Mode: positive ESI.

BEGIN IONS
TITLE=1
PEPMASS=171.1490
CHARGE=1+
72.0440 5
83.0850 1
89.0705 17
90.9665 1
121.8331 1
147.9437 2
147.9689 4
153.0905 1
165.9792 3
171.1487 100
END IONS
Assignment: C9H19N2O+; most likely C9H18N2O as [M+H]+. No structure assigned. (p = 0.99). It comes off at 0.9 min.
Fragment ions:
72.0440 C3H6NO+ loss of C6H13N
83.0850 C6H11+ loss of C3H8N2O
89.0705 C3H9N2O+ loss of C6H10
171.1487 C9H19N2O+ (precursor)

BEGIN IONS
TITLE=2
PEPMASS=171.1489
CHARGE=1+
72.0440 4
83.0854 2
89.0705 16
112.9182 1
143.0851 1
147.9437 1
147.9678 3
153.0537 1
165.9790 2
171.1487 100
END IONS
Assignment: C9H19N2O+; most likely C9H18N2O as [M+H]+. No structure assigned. (p = 0.99). It comes off at 1.3 min.
Fragment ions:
72.0440 C3H6NO+ loss of C6H13N
83.0854 C6H11+ loss of C3H8N2O
89.0705 C3H9N2O+ loss of C6H10
171.1487 C9H19N2O+ (precursor)

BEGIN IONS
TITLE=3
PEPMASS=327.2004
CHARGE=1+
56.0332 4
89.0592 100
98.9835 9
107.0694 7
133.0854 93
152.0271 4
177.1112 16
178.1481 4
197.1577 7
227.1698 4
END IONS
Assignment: [M+H]+ of C14H30O8: heptaethylene glycol, OCCOCCOCCOCCOCCOCCOCCO. Likely class: Organooxygen compounds. (p = 0.95). It comes off at 3.0 min.
Possible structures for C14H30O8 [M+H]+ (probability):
0.95 heptaethylene glycol, OCCOCCOCCOCCOCCOCCOCCO
0.05 something else
Fragment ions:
89.0592 C4H9O2+ (*CCOCCO)
107.0694 C4H11O3+ (*OCCOCCO)
133.0854 C6H13O3+ (*CCOCCOCCO)
177.1112 C8H17O4+ (*CCOCCOCCOCCO)

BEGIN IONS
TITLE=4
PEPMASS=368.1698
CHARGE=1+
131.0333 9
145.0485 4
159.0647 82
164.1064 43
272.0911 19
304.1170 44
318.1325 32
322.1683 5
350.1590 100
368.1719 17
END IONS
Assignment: C18H26NO7+; most likely C18H25NO7 as [M+H]+. No structure assigned. (p = 0.85). It comes off at 3.2 min.
Fragment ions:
131.0333 C5H7O4+
145.0485 C6H9O4+
159.0647 C7H11O4+
164.1064 C10H14NO+
272.0911 C15H14NO4+ loss of C3H12O3
304.1170 C16H18NO5+ loss of C2H8O2
318.1325 C17H20NO5+ loss of CH6O2
350.1590 C18H24NO6+ loss of H2O
368.1719 C18H26NO7+ (precursor)

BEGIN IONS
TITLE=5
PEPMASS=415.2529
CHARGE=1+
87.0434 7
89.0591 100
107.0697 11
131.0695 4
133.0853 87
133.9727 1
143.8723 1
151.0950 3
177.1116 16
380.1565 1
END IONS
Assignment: [M+H]+ of C18H38O10: Nonaethylene glycol, OCCOCCOCCOCCOCCOCCOCCOCCOCCO. Likely class: Organooxygen compounds. (p = 0.92). It comes off at 3.4 min.
Possible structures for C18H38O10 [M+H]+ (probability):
0.92 Nonaethylene glycol, OCCOCCOCCOCCOCCOCCOCCOCCOCCO
0.08 something else
Fragment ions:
87.0434 C4H7O2+
89.0591 C4H9O2+ (*CCOCCO)
107.0697 C4H11O3+ (*OCCOCCO)
133.0853 C6H13O3+ (*CCOCCOCCO)
177.1116 C8H17O4+ (*CCOCCOCCOCCO)

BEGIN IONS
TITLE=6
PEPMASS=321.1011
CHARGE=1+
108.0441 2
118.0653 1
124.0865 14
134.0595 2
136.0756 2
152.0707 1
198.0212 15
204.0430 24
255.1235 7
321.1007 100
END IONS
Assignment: Level 2: N4-Acetylsulfamethazine | C14H16N4O3S | [M+H]+ | CC(O)=Nc1ccc(S(=O)(=O)Nc2nc(C)cc(C)n2)cc1 Regioisomers cannot be ruled out by MS2. Class: Benzenoids > Benzene and substituted derivatives. It comes off at 3.8 min.
Fragment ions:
118.0653 C8H8N+
124.0865 C6H10N3+ (*Nc1nc(C)cc(C)n1)
134.0595 C8H8NO+ (*c1ccc(N=C(C)O)cc1)
136.0756 C8H10NO+ (*c1ccc(N=C(C)O)cc1)
198.0212 C8H8NO3S+ (*S(=O)(=O)c1ccc(N=C(C)O)cc1)
204.0430 C6H10N3O3S+
255.1235 C14H15N4O+ loss of H2O2S
321.1007 C14H17N4O3S+ (precursor)

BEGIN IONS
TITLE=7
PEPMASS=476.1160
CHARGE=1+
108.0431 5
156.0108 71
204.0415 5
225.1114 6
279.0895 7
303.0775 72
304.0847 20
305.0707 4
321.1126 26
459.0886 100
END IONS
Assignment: C19H22N7O4S2+; most likely C19H21N7O4S2 as [M+H]+. No structure assigned. Likely class: Benzene and substituted derivatives. (p = 0.93). It comes off at 4.1 min.
Possible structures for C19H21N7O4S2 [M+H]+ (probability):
0.20 Cc1cc(C)nc(NS(=O)(=O)c2ccc(NC(N)=NS(=O)(=O)c3ccc(N)cc3)cc2)n1 (in silico)
0.80 something else
Fragment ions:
108.0431 C6H6NO+
156.0108 C6H6NO2S+
279.0895 C12H15N4O2S+
459.0886 C19H19N6O4S2+ loss of NH3

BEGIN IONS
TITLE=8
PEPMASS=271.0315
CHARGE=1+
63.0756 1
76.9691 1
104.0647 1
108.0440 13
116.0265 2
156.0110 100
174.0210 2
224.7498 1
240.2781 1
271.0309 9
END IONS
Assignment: [M+H]+ of C9H10N4O2S2: sulfamethizole, Cc1nnc(NS(=O)(=O)c2ccc(N)cc2)s1. Likely class: Benzene and substituted derivatives. (p = 0.92). It comes off at 4.2 min.
Possible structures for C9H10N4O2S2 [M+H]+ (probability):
0.92 sulfamethizole, Cc1nnc(NS(=O)(=O)c2ccc(N)cc2)s1
0.08 something else
Fragment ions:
108.0440 C6H6NO+
156.0110 C6H6NO2S+ (*S(=O)(=O)c1ccc(N)cc1)
271.0309 C9H11N4O2S2+ (precursor)

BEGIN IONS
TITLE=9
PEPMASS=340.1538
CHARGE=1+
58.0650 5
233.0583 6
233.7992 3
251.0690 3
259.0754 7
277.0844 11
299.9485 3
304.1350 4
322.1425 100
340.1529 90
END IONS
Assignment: Ion formula C20H22NO4+; adduct and structure open. (p = 0.97). It comes off at 4.3 min.
Fragment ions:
58.0650 C3H8N+
277.0844 C18H13O3+ loss of C2H9NO
322.1425 C20H20NO3+ loss of H2O
340.1529 C20H22NO4+ (precursor)

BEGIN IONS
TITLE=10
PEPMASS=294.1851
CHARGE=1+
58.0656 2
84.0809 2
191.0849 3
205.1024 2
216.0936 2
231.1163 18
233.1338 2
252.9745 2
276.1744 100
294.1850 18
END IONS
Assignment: C20H24NO+; most likely C20H23NO as [M+H]+. No structure assigned. Likely class: Dibenzocycloheptenes. (p = 1.00). It comes off at 4.6 min.
Possible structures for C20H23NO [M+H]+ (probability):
0.41 E-10-Hydroxyamitriptyline, CN(C)CCC=C1c2ccccc2CC(O)c2ccccc21
0.15 CN(C)CCCC1(O)c2ccccc2C=Cc2ccccc21
0.10 CN(C)CCCC1(O)C=c2ccccc2=Cc2ccccc21
0.34 something else
Fragment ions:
231.1163 C18H15+ loss of C2H9NO
276.1744 C20H22N+ loss of H2O
294.1850 C20H24NO+ (precursor)

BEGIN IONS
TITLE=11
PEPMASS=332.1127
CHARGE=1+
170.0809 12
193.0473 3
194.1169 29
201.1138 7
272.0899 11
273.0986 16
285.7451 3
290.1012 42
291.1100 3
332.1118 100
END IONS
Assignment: Tentative composition C17H18NO6+. (p = 0.88). It comes off at 4.8 min.
Fragment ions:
170.0809 C8H12NO3+
201.1138 C13H15NO+•
272.0899 C15H14NO4+ loss of C2H4O2
273.0986 C15H15NO4+•
290.1012 C15H16NO5+ loss of C2H2O
332.1118 C17H18NO6+ (precursor)

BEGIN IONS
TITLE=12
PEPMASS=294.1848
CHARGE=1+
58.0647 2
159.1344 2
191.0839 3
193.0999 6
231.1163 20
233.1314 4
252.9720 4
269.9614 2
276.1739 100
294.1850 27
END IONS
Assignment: C20H24NO+; most likely C20H23NO as [M+H]+. No structure assigned. Likely class: Dibenzocycloheptenes. (p = 0.99). It comes off at 5.2 min.
Possible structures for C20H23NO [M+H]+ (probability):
0.31 E-10-Hydroxyamitriptyline, CN(C)CCC=C1c2ccccc2CC(O)c2ccccc21
0.15 CN(C)CCCC1(O)c2ccccc2C=Cc2ccccc21
0.10 CN(C)CCCC1(O)C=c2ccccc2=Cc2ccccc21
0.44 something else
Fragment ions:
193.0999 C15H13+
231.1163 C18H15+ loss of C2H9NO
233.1314 C18H17+ loss of C2H7NO
276.1739 C20H22N+ loss of H2O
294.1850 C20H24NO+ (precursor)

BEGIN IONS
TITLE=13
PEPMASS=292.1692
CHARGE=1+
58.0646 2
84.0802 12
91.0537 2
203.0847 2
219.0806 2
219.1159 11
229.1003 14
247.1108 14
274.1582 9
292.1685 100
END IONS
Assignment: C20H22NO+; most likely C20H21NO as [M+H]+. No structure assigned. Likely class: Dibenzocycloheptenes. (p = 0.92). It comes off at 5.3 min.
Possible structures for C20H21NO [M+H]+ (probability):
0.24 CN(C)CCC=C1c2ccccc2C2OC2c2ccccc21
0.14 CN(C)CCC=C1c2ccccc2CC(=O)c2ccccc21 (in silico)
0.62 something else
Fragment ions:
58.0646 C3H8N+
84.0802 C5H10N+
91.0537 C7H7+
203.0847 C16H11+ loss of C4H11NO
219.1159 C17H15+ loss of C3H7NO
229.1003 C18H13+ loss of C2H9NO
247.1108 C18H15O+ loss of C2H7N
274.1582 C20H20N+ loss of H2O
292.1685 C20H22NO+ (precursor)

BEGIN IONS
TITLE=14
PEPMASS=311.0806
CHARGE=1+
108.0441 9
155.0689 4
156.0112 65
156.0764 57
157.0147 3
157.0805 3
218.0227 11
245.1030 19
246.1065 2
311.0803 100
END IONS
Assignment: Level 2: Sulfadimethoxine | C12H14N4O4S | [M+H]+ | COc1cc(NS(=O)(=O)c2ccc(N)cc2)nc(OC)n1 No standard was run, so an isomer is possible. Belongs to Benzenoids / Benzene and substituted derivatives. It comes off at 5.5 min.
Fragment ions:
108.0441 C6H6NO+
156.0112 C6H6NO2S+ (*S(=O)(=O)c1ccc(N)cc1)
156.0764 C6H10N3O2+ (*Nc1cc(OC)nc(OC)n1)
218.0227 C6H8N3O4S+ (*S(=O)(=O)Nc1cc(OC)nc(OC)n1)
245.1030 C12H13N4O2+ loss of H2O2S
311.0803 C12H15N4O4S+ (precursor)

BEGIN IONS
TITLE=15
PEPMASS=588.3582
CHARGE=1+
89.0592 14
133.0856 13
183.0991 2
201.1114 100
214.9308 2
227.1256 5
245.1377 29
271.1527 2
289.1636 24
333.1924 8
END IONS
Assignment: C26H54NO13+; most likely C26H50O13 as [M+NH4]+. No structure assigned. Likely class: Fatty Acyls. (p = 0.97). It comes off at 5.5 min.
Possible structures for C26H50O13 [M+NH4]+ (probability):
0.19 O=C(CCCCCCC(=O)OCCOCCOCCOCCOCCO)OCCOCCOCCOCCO (in silico)
0.81 something else
Fragment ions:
89.0592 C4H9O2+
133.0856 C6H13O3+
201.1114 C10H17O4+
245.1377 C12H21O5+
289.1636 C14H25O6+

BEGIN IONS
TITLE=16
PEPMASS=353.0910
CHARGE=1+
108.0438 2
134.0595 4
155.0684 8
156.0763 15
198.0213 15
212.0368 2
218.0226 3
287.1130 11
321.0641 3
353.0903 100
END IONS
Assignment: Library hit: N4-Acetylsulfadimethoxine; C14H16N4O5S; [M+H]+; COc1cc(OC)nc(NS(=O)(=O)c2ccc(NC(C)=O)cc2)n1. Class: Benzenoids > Benzene and substituted derivatives. It comes off at 5.6 min.
Fragment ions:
108.0438 C6H6NO+
134.0595 C8H8NO+ (*c1ccc(NC(C)=O)cc1)
155.0684 C6H9N3O2+•
156.0763 C6H10N3O2+ (*Nc1nc(OC)cc(OC)n1)
198.0213 C8H8NO3S+ (*S(=O)(=O)c1ccc(NC(C)=O)cc1)
212.0368 C9H10NO3S+
218.0226 C6H8N3O4S+ (*S(=O)(=O)Nc1nc(OC)cc(OC)n1)
287.1130 C14H15N4O3+ loss of H2O2S
321.0641 C13H13N4O4S+ loss of CH4O
353.0903 C14H17N4O5S+ (precursor)

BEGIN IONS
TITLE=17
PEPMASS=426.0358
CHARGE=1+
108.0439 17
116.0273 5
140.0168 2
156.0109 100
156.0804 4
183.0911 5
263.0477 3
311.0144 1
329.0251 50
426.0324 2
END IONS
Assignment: C15H16N5O4S3+; most likely C15H15N5O4S3 as [M+H]+. No structure assigned. Likely class: Benzene and substituted derivatives. (p = 1.00). It comes off at 5.6 min.
Possible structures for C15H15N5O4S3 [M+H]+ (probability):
0.22 Cc1nnc(NS(=O)(=O)c2ccc(NS(=O)(=O)c3ccc(N)cc3)cc2)s1 (in silico)
0.78 something else
Fragment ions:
108.0439 C6H6NO+
116.0273 C3H6N3S+
156.0109 C6H6NO2S+
156.0804 C11H10N+
426.0324 C15H16N5O4S3+ (precursor)

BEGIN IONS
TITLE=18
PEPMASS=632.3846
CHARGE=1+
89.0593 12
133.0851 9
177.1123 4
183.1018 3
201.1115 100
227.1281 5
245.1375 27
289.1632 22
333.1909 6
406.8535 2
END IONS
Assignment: C28H58NO14+; most likely C28H54O14 as [M+NH4]+. No structure assigned. (p = 0.96). It comes off at 5.6 min.
Possible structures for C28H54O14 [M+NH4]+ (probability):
0.13 O=C(CCCCCCC(=O)OCCOCCOCCOCCOCCO)OCCOCCOCCOCCOCCO (in silico)
0.06 O=C(O)CCCCCCC(=O)OCCOCCOCCOCCOCCOCCOCCOCCOCCOCCO (in silico)
0.81 something else
Fragment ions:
89.0593 C4H9O2+
133.0851 C6H13O3+
201.1115 C10H17O4+
245.1375 C12H21O5+
289.1632 C14H25O6+

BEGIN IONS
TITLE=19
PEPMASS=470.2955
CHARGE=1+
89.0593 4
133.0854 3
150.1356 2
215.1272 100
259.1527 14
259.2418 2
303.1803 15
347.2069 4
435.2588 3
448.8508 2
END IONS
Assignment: C21H44NO10+; most likely C21H40O10 as [M+NH4]+. No structure assigned. (p = 0.98). It comes off at 5.8 min.
Possible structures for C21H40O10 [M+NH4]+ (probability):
0.21 O=C(O)CCCCCCCC(=O)OCCOCCOCCOCCOCCOCCO (in silico)
0.79 something else
Fragment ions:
215.1272 C11H19O4+

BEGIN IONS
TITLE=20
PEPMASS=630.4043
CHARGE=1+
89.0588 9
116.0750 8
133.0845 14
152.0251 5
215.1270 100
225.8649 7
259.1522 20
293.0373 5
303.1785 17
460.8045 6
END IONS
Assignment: C29H60NO13+; most likely C29H56O13 as [M+NH4]+. No structure assigned. (p = 0.94). It comes off at 6.0 min.
Fragment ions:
89.0588 C4H9O2+
133.0845 C6H13O3+
215.1270 C11H19O4+
259.1522 C13H23O5+
303.1785 C15H27O6+

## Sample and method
Instrument: Q Exactive
Run type: standard
Project: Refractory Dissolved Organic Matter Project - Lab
Tags: dissolved organic matter
Repository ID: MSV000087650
